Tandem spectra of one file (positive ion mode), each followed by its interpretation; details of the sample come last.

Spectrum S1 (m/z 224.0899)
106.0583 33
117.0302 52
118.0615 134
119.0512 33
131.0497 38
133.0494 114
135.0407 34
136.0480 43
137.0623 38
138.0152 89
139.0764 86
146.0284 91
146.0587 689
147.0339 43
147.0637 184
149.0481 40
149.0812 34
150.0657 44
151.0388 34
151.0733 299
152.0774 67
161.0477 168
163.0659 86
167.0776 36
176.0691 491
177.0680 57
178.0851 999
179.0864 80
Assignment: Likely formula C11H13NO4 ([M+H]+, ion C11H14NO4+). Likely class: Tetrahydroisoquinolines. Retention time: 26 s.
Chance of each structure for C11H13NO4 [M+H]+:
  COc1cc2c(cc1O)CNC(C(=O)O)C2: 0.11
  COc1cc2c(cc1O)CC(C(=O)O)NC2 (in silico): 0.08
  COc1ccc2c(c1O)CCNC2C(=O)O: 0.06
  COc1cc(O)c2c(c1)CNC(C(=O)O)C2: 0.04
  not listed: 0.71
Fragment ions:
  133.0494 C5H9O4+ (C6H5N lost)
  139.0764 C8H11O2+ (C3H3NO2 lost)
  146.0587 C9H8NO+ (C2H6O3 lost)
  176.0691 C10H10NO2+ (CH4O2 lost)
  178.0851 C10H12NO2+ (CH2O2 lost)

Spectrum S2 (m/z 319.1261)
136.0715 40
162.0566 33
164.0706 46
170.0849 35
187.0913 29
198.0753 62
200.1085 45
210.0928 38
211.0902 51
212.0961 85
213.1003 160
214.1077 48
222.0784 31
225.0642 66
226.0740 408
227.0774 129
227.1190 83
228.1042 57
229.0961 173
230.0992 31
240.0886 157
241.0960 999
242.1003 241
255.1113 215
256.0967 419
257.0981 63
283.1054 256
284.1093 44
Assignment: Likely formula C16H18N2O5 ([M+H]+, ion C16H19N2O5+). Retention time: 198 s.
Chance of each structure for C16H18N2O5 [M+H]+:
  C=CC1=C(C)C(O)(C=C2NC(=O)C(CCC(=O)O)=C2C)NC1=O: 0.10
  C=CC1=C(C)C(=O)NC1(O)C=C1NC(=O)C(CCC(=O)O)=C1C: 0.08
  C=CC1=C(C)C(=O)NC1=CC1(O)NC(=O)C(CCC(=O)O)=C1C: 0.05
  not listed: 0.77
Fragment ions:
  164.0706 C9H10NO2+
  198.0753 C9H12NO4+
  213.1003 C13H13N2O+
  214.1077 C10H16NO4+
  225.0642 C13H9N2O2+ (C3H10O3 lost)
  227.1190 C14H15N2O+ (C2H4O4 lost)
  229.0961 C13H13N2O2+ (C3H6O3 lost)
  241.0960 C14H13N2O2+ (C2H6O3 lost)
  255.1113 C15H15N2O2+ (CH2O2 + H2O lost)
  256.0967 C15H14NO3+ (CH5NO2 lost)
  283.1054 C16H15N2O3+ (2 H2O lost)

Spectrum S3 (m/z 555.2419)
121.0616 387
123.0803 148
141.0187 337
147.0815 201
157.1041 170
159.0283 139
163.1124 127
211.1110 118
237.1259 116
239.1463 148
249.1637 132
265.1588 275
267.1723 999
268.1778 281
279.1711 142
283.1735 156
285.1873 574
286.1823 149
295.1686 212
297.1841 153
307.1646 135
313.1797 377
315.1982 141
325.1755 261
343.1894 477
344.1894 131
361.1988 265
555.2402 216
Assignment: Likely formula C27H38O12 ([M+H]+, ion C27H39O12+). Likely class: Steroids and steroid derivatives. Retention time: 202 s.
Fragment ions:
  123.0803 C8H11O+
  141.0187 C6H5O4+
  147.0815 C10H11O+
  159.0283 C6H7O5+
  163.1124 C11H15O+
  211.1110 C15H15O+
  237.1259 C17H17O+
  249.1637 C19H21+
  265.1588 C19H21O+
  267.1723 C19H23O+
  283.1735 C12H27O7+
  295.1686 C20H23O2+
  297.1841 C20H25O2+
  313.1797 C20H25O3+
  343.1894 C21H27O4+
  361.1988 C21H29O5+
  555.2402 C27H39O12+ (precursor)

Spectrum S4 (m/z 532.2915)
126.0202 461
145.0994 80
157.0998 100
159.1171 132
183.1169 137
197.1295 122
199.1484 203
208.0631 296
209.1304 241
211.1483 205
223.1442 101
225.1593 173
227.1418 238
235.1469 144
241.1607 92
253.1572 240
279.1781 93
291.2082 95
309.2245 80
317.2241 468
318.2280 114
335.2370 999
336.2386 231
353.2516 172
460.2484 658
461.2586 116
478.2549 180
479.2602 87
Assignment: Likely formula C26H45NO8S ([M+H]+, ion C26H46NO8S+). Likely class: Steroids and steroid derivatives. Retention time: 211 s.
Chance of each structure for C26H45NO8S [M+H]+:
  CC(CCC(=O)NCCS(=O)(=O)O)C1CCC2(O)C3C(O)CC4CC(O)CC(O)C4(C)C3CCC12C: 0.04
  CC(CCC(=O)NCCS(=O)(=O)O)C1CCC2C3C(O)C(O)C4CC(O)CCC4(C)C3CC(O)C12C (in silico): 0.03
  CC(CCC(=O)NCCS(=O)(=O)O)C1CCC2C3C(O)CC4CC(O)CC(O)C4(C)C3CC(O)C12C (in silico): 0.03
  not listed: 0.90
Fragment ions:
  157.0998 C12H13+
  159.1171 C12H15+
  183.1169 C14H15+
  199.1484 C15H19+
  208.0631 C7H14NO4S+
  209.1304 C16H17+
  211.1483 C16H19+
  227.1418 C16H19O+
  235.1469 C18H19+
  241.1607 C14H25OS+
  253.1572 C18H21O+
  291.2082 C22H27+
  317.2241 C24H29+

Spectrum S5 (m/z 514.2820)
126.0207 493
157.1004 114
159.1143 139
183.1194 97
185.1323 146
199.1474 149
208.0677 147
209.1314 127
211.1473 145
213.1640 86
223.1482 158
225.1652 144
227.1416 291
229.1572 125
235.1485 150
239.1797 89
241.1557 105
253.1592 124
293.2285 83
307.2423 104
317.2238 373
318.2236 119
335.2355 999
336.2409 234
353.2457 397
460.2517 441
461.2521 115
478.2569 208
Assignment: Composition C26H44NO7S+; not identified further. Likely class: Steroids and steroid derivatives. Retention time: 223 s.
Fragment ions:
  126.0207 C2H8NO3S+
  157.1004 C12H13+
  183.1194 C11H19S+
  185.1323 C14H17+
  199.1474 C15H19+
  209.1314 C16H17+
  211.1473 C16H19+
  213.1640 C16H21+
  223.1482 C17H19+
  227.1416 C16H19O+
  229.1572 C16H21O+
  235.1485 C18H19+
  239.1797 C18H23+
  253.1592 C18H21O+
  293.2285 C19H33S+
  317.2238 C24H29+
  335.2355 C24H31O+
  353.2457 C24H33O2+
  460.2517 C26H38NO4S+ (3 H2O lost)

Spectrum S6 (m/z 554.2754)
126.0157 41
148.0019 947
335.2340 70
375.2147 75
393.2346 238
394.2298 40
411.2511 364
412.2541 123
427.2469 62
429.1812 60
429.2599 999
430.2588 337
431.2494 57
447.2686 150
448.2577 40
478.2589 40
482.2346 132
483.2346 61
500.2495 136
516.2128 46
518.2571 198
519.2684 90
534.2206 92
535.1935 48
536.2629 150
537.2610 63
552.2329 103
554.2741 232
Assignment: Level 3: related to the [M+Na]+ ion of a known compound, CC(CCC(=O)NCCS(=O)(=O)O)C1CCC2C3C(O)CC4CC(=O)CCC4(C)C3CC(O)C12C, with +H2O (+18.0106 Da). Ion formula C26H45NNaO8S+. The link is tentative. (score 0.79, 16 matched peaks). Retention time: 229 s.
Fragment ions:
  429.2599 C24H38NaO5+
  483.2346 C23H40NaO7S+ (C3H5NO lost)
  536.2629 C26H43NNaO7S+ (H2O lost)
  554.2741 C26H45NNaO8S+ (precursor)

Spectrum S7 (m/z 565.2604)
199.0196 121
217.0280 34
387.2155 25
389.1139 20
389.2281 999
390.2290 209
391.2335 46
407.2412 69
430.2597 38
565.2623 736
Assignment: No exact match. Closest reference: Cholic acid glucuronide, CC(CCC(=O)O)C1CCC2C3C(O)CC4CC(OC5OC(C(=O)O)C(O)C(O)C5O)CCC4(C)C3CC(O)C12C ([M+Na]+ 607.3089), shifted by -42.0470 (-C3H6). That gives C27H42O11 ([M+Na]+). Treat the relationship as a lead only. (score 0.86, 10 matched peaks). Retention time: 234 s.
Fragment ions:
  199.0196 C6H8NaO6+
  389.2281 C21H34NaO5+
  565.2623 C27H42NaO11+ (precursor)

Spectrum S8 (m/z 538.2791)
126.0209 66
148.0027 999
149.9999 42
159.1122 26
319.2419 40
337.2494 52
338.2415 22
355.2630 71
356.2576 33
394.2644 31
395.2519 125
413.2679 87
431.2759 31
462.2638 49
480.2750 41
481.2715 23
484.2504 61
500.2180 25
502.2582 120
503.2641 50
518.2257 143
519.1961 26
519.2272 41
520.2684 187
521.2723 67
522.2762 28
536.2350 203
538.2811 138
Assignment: Composition C26H45NNaO7S+; not identified further. Likely class: Steroids and steroid derivatives. Retention time: 242 s.
Fragment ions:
  126.0209 C2H8NO3S+
  520.2684 C26H43NNaO6S+ (H2O lost)
  538.2811 C26H45NNaO7S+ (precursor)

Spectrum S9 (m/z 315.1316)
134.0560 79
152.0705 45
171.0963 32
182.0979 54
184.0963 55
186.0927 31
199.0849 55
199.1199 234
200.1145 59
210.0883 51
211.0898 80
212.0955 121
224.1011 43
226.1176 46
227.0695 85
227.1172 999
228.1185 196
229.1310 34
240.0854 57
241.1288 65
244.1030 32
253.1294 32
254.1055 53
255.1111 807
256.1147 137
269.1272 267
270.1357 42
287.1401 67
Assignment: Likely formula C17H18N2O4 ([M+H]+, ion C17H19N2O4+). Retention time: 261 s.
Fragment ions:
  152.0705 C8H10NO2+
  184.0963 C9H14NO3+
  199.0849 C12H11N2O+
  227.0695 C14H11O3+ (C3H8N2O lost)
  227.1172 C14H15N2O+ (C3H4O3 lost)
  255.1111 C15H15N2O2+ (C2H4O2 lost)
  269.1272 C16H17N2O2+ (CH2O2 lost)
  287.1401 C16H19N2O3+ (CO lost)

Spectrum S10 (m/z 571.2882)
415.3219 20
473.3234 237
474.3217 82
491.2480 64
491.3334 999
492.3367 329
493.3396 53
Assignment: Likely formula C27H48O9S ([M+Na]+, ion C27H48NaO9S+). Likely class: Steroids and steroid derivatives. Retention time: 266 s.
Chance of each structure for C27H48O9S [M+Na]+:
  5beta-scymnol sulfate, CC(CCC(O)C(CO)COS(=O)(=O)O)C1CCC2C3C(O)CC4CC(O)CCC4(C)C3CC(O)C12C: 0.30
  not listed: 0.70
Fragment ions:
  473.3234 C27H46NaO5+ (H2O4S lost)
  491.3334 C27H48NaO6+ (SO3 lost)

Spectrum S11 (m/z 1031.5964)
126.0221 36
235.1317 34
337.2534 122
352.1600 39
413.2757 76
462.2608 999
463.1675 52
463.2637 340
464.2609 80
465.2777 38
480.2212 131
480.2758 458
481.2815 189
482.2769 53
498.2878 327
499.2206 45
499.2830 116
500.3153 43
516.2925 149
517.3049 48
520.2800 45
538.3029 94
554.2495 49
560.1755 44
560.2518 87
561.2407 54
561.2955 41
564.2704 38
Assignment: Composition C52H91N2O14S2+; not identified further. Likely class: Steroids and steroid derivatives. Retention time: 269 s.
Fragment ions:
  462.2608 C29H36NO4+

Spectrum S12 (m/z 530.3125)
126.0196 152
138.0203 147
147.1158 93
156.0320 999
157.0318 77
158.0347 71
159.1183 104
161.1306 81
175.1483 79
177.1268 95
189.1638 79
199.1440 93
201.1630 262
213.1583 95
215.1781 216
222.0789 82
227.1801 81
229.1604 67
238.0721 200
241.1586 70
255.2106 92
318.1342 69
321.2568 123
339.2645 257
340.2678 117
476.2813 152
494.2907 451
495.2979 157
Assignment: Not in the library, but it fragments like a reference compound (CC(CCC(=O)NCC(C)(C)S(=O)(=O)O)C1CCC2C3C(O)CC4CC(O)CCC4(C)C3CCC12C) offset by +1.9793 = +O -CH2. Likely C27H47NO7S, observed as [M+H]+. The link is tentative. Retention time: 272 s.
Fragment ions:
  147.1158 C11H15+
  156.0320 C3H10NO4S+
  157.0318 C7H9O2S+
  175.1483 C13H19+
  177.1268 C12H17O+
  189.1638 C14H21+
  201.1630 C15H21+
  215.1781 C16H23+
  227.1801 C17H23+
  241.1586 C17H21O+
  318.1342 C14H24NO5S+
  321.2568 C24H33+
  494.2907 C27H44NO5S+ (2 H2O lost)

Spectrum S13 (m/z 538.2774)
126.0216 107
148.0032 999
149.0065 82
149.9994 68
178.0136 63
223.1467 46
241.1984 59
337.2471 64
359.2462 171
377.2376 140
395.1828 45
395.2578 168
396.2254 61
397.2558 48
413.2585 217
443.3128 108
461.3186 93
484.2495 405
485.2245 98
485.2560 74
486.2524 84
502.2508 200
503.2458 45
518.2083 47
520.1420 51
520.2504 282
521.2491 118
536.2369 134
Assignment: [M+Na]+ of C26H45NO7S: Taurocholic acid, CC(CCC(=O)NCCS(=O)(=O)O)C1CCC2C3C(O)CC4CC(O)CCC4(C)C3CC(O)C12C, or an isomer much like it. Likely class: Steroids and steroid derivatives. Retention time: 273 s.
Chance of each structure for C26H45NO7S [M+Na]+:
  Taurocholic acid, CC(CCC(=O)NCCS(=O)(=O)O)C1CCC2C3C(O)CC4CC(O)CCC4(C)C3CC(O)C12C: 0.20
  CC(CCC(=O)NCCS(=O)(=O)O)C1CCC2C3C(O)CC4CC(O)CCC4(C)C3(O)CCC12C: 0.06
  CC(CCC(=O)NCCS(=O)(=O)O)C1CCC2(O)C3C(O)CC4CC(O)CCC4(C)C3CCC12C: 0.05
  taurohyocholic acid, CC(CCC(=O)NCCS(=O)(=O)O)C1CCC2C3C(O)C(O)C4CC(O)CCC4(C)C3CCC12C: 0.04
  CC(CC(=O)NCCS(=O)(=O)O)CC1CCC2C3C(O)CC4CC(O)CCC4(C)C3CC(O)C12C: 0.03
  not listed: 0.62
Fragment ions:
  126.0216 C2H8NO3S+
  241.1984 C15H29S+
  337.2471 C22H34NaO+
  395.1828 C19H32NaO5S+
  443.3128 C26H44NaO4+ (HNO3S lost)
  521.2491 C26H42NaO7S+ (NH3 lost)

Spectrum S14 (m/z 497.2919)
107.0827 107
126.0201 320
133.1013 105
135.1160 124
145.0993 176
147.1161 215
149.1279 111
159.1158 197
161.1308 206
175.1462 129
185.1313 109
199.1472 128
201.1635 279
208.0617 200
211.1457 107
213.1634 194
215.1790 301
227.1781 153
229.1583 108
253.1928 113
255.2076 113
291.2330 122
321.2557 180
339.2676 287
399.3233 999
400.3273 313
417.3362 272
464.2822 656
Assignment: [M+H-2H2O]+ of C27H48O8S: 5b-Cyprinol sulfate, CC(CCCC(CO)COS(=O)(=O)O)C1CCC2C3C(O)CC4CC(O)CCC4(C)C3CC(O)C12C, or an isomer much like it. Likely class: Steroids and steroid derivatives. Retention time: 289 s.
Chance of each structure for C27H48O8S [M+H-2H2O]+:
  5b-Cyprinol sulfate, CC(CCCC(CO)COS(=O)(=O)O)C1CCC2C3C(O)CC4CC(O)CCC4(C)C3CC(O)C12C: 0.28
  not listed: 0.72
Fragment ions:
  133.1013 C10H13+
  135.1160 C10H15+
  147.1161 C11H15+
  159.1158 C12H15+
  161.1308 C12H17+
  185.1313 C14H17+
  199.1472 C15H19+
  201.1635 C15H21+
  213.1634 C16H21+
  215.1790 C16H23+
  227.1781 C17H23+
  229.1583 C16H21O+
  253.1928 C19H25+
  321.2557 C24H33+
  339.2676 C24H35O+
  399.3233 C27H43O2+ (H2O4S lost)
  417.3362 C27H45O3+ (SO3 lost)

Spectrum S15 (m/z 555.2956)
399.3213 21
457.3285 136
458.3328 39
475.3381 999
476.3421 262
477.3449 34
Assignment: Likely formula C27H48O8S ([M+Na]+, ion C27H48NaO8S+). Likely class: Steroids and steroid derivatives. Retention time: 289 s.
Fragment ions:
  457.3285 C27H46NaO4+ (H2O4S lost)
  475.3381 C27H48NaO5+ (SO3 lost)

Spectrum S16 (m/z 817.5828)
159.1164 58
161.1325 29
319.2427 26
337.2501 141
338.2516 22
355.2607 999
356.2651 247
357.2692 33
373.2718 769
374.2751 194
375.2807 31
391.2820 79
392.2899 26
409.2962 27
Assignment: Composition C48H81O10+; not identified further. Likely class: Steroids and steroid derivatives. Retention time: 291 s.
Chance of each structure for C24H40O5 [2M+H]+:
  cholic acid, CC(CCC(=O)O)C1CCC2C3C(O)CC4CC(O)CCC4(C)C3CC(O)C12C: 0.30
  not listed: 0.70
Fragment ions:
  159.1164 C12H15+
  337.2501 C24H33O+
  355.2607 C24H35O2+
  373.2718 C24H37O3+
  391.2820 C24H39O4+

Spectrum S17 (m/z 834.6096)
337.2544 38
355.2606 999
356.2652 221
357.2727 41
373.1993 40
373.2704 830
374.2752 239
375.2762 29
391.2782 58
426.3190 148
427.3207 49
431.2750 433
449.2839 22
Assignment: Composition C48H84NO10+; not identified further. Likely class: Steroids and steroid derivatives. Retention time: 300 s.
Fragment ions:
  355.2606 C24H35O2+
  373.2704 C24H37O3+
  426.3190 C24H44NO5+

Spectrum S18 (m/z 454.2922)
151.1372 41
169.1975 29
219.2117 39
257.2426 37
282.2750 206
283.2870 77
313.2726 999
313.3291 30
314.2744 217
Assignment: LPE 16:0, C21H44NO7P, [M+H]+; lysophosphatidylethanolamine by its class-specific fragments. The spectrum gives chain length, not branching or attachment site. Retention time: 351 s.
Fragment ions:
  313.2726 C19H37O3+

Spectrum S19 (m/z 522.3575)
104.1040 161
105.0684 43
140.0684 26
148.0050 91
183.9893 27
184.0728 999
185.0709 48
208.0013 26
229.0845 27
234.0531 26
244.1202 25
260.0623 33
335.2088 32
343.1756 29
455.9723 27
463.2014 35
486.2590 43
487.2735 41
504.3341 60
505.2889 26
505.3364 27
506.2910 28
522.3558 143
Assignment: Composition C26H53NO7P+; not identified further. Likely class: Glycerophospholipids. Retention time: 361 s.
Fragment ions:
  105.0684 C8H9+
  184.0728 C5H15NO4P+
  522.3558 C26H53NO7P+ (precursor)

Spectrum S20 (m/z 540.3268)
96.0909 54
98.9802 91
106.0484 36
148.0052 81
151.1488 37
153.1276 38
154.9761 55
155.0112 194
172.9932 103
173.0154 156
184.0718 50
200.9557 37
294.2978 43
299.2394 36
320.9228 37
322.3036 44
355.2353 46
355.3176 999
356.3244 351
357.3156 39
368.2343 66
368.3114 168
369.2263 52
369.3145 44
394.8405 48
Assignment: Composition C25H51NO9P+; not identified further. Likely class: Glycerophospholipids. Retention time: 408 s.
Fragment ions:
  184.0718 C5H15NO4P+
  355.3176 C22H43O3+

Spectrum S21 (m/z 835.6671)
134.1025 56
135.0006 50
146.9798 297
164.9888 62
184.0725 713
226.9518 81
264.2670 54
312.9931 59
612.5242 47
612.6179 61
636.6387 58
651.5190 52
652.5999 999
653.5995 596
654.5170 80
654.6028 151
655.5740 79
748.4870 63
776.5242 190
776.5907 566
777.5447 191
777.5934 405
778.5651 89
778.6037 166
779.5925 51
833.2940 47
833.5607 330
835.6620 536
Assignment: Lipid SM 42:2;O2 (C47H93N2O6P, [M+Na]+); chains and positions are not fixed. Retention time: 451 s.
Fragment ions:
  776.5907 C44H84NNaO6P+ (C3H9N lost)
  777.5934 C43H83N2NaO6P+ (C4H10 lost)
  778.6037 C44H86NNaO6P+ (C3H7N lost)
  835.6620 C47H93N2NaO6P+ (precursor)

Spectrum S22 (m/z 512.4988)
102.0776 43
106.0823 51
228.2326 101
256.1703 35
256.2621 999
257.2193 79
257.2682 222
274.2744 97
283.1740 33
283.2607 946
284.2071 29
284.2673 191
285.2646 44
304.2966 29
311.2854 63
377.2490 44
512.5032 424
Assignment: Composition C32H66NO3+; not identified further. Likely class: Fatty Acyls. Retention time: 454 s.
Fragment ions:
  228.2326 C14H30NO+
  256.2621 C16H34NO+
  274.2744 C16H36NO2+
  283.2607 C18H35O2+
  512.5032 C32H66NO3+ (precursor)

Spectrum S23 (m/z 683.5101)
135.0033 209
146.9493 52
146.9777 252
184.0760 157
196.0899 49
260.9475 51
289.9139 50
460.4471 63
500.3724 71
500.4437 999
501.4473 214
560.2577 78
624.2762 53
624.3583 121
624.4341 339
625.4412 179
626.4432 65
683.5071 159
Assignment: Likely formula C36H73N2O6P ([M+Na]+, ion C36H73N2NaO6P+). Retention time: 458 s.
Fragment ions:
  184.0760 C12H10NO+
  624.4341 C33H64NNaO6P+ (C3H9N lost)
  683.5071 C36H73N2NaO6P+ (precursor)

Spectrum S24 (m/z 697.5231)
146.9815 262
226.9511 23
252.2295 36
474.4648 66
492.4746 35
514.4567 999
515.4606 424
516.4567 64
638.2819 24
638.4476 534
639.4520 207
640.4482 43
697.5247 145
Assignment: Likely formula C37H75N2O6P ([M+Na]+, ion C37H75N2NaO6P+). Likely class: Sphingolipids. Retention time: 476 s.
Fragment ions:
  146.9815 C2H5NaO4P+
  638.4476 C34H66NNaO6P+ (C3H9N lost)
  697.5247 C37H75N2NaO6P+ (precursor)

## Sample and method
Source given for the study: animalia
Instrument: maXis
Preparation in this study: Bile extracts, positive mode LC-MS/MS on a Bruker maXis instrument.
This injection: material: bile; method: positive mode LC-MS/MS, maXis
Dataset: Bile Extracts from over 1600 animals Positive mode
